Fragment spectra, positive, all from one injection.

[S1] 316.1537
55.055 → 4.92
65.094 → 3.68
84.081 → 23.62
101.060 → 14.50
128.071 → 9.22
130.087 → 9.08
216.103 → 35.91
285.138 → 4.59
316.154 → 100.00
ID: Ion formula C18H22NO4+; adduct and structure open. Confidence 0.95. Elutes at 1.2 min.
Peak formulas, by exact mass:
316.154 precursor
216.103 C13H14NO2+
130.087 C6H12NO2+
128.071 C6H10NO2+
101.060 C5H9O2+
84.081 C5H10N+
55.055 C4H7+

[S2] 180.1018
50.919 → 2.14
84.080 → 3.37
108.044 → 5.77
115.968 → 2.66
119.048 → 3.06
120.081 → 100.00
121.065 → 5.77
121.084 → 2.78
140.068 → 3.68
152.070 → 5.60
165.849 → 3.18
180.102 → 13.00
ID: C10H14NO2+; most likely C10H13NO2 as [M+H]+. No structure assigned. Confidence 0.92. Elutes at 1.3 min.
Chance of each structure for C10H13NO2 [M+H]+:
N-[4-(2-hydroxyethyl)phenyl]acetamide, CC(=O)Nc1ccc(CCO)cc1 6%
Methyl l-phenylalaninate, COC(=O)C(N)Cc1ccccc1 4%
not listed 90%
Peak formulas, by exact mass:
180.102 precursor
152.070 C8H10NO2+ (loss of C2H4)
121.065 C8H9O+ (loss of C2H5NO)
120.081 C8H10N+ (loss of C2H4O2)
108.044 C6H6NO+ (loss of C4H8O)

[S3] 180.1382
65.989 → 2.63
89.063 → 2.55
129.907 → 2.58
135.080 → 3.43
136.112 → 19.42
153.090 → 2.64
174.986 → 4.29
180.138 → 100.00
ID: Ion formula C11H18NO+; adduct and structure open. Confidence 0.99. Elutes at 1.0 min.
Peak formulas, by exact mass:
180.138 precursor
136.112 C9H14N+ (loss of C2H4O)
135.080 C9H11O+ (loss of C2H7N)

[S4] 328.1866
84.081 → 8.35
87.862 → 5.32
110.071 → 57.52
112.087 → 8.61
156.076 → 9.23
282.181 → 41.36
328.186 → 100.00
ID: Best ion formula, uncertain: C15H26N3O5+. Confidence 0.66. Elutes at 1.2 min.
Chance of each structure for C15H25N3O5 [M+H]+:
O=C(CCCCCCC(O)CO)NC(Cc1cnc[nH]1)C(=O)O (in silico) 13%
O=C(CC(O)CCCCCCO)NC(Cc1cnc[nH]1)C(=O)O (in silico) 3%
not listed 84%
Peak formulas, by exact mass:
328.186 precursor
282.181 C14H24N3O3+ (loss of CH2O2)
156.076 C6H10N3O2+
112.087 C5H10N3+
110.071 C5H8N3+
84.081 C5H10N+

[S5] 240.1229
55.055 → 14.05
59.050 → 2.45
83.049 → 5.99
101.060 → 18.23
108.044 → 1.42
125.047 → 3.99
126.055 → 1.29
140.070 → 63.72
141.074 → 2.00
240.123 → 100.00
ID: Ion formula C12H18NO4+; adduct and structure open. Confidence 0.99. Elutes at 1.2 min.
Peak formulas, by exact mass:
240.123 precursor
140.070 C7H10NO2+
101.060 C5H9O2+
83.049 C5H7O+
55.055 C4H7+

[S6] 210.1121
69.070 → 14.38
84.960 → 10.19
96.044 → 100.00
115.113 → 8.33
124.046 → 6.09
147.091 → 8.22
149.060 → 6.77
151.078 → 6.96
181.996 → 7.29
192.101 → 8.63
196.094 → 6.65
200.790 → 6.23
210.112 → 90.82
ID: Ion formula C11H16NO3+; adduct and structure open. Confidence 1.00. Elutes at 1.2 min.
Chance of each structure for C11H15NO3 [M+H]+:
6-(4-oxo-1-pyridinyl)hexanoic acid, O=C(O)CCCCCn1ccc(=O)cc1 43%
6-pyridin-3-yloxyhexanoic acid, O=C(O)CCCCCOc1cccnc1 9%
not listed 48%
Peak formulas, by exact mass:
210.112 precursor
192.101 C11H14NO2+ (loss of H2O)
149.060 C9H9O2+ (loss of C2H7NO)
96.044 C5H6NO+
69.070 C5H9+

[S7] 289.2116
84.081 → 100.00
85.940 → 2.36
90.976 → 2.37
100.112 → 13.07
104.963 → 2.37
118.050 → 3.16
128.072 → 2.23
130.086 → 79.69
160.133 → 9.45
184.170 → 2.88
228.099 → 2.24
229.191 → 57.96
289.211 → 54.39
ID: C14H29N2O4+; most likely C14H28N2O4 as [M+H]+. No structure assigned. Class: Carboxylic acids and derivatives. Confidence 0.96. Elutes at 1.1 min.
Peak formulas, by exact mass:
289.211 precursor
229.191 C12H25N2O2+ (loss of C2H4O2)
160.133 C8H18NO2+
130.086 C6H12NO2+
100.112 C6H14N+
84.081 C5H10N+

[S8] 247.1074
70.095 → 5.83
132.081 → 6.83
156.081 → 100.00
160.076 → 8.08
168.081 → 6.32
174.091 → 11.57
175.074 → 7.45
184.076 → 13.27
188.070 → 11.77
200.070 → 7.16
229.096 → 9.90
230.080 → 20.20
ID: C13H15N2O3+; most likely C13H14N2O3 as [M+H]+. No structure assigned. Confidence 0.96. Elutes at 1.4 min.
Chance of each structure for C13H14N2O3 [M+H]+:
O=C(O)C1Cc2c([nH]c3ccccc23)C(CO)N1 36%
N-Acetyltryptophan, CC(=O)NC(Cc1c[nH]c2ccccc12)C(=O)O 4%
not listed 60%
Peak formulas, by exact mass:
200.070 C12H10NO2+ (loss of CH5NO)
188.070 C11H10NO2+ (loss of C2H5NO)
184.076 C12H10NO+ (loss of CH5NO2)
174.091 C11H12NO+ (loss of C2H3NO2)
168.081 C12H10N+ (loss of CH5NO3)
160.076 C10H10NO+ (loss of C3H5NO2)
156.081 C11H10N+ (loss of C2H5NO3)
132.081 C9H10N+

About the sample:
Sample origin: Mus musculus
MS platform: Q Exactive
Treatment: BBS (control)
Latitude and longitude as deposited: 42.06 N, 87.67 W
Method: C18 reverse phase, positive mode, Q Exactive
Extract: methanol-water (1:1)
Strain: C57BL/6N
Time: surgery
Material: stool
Sleep: ad libitum
Dataset: ONR Primary - Stool
Repository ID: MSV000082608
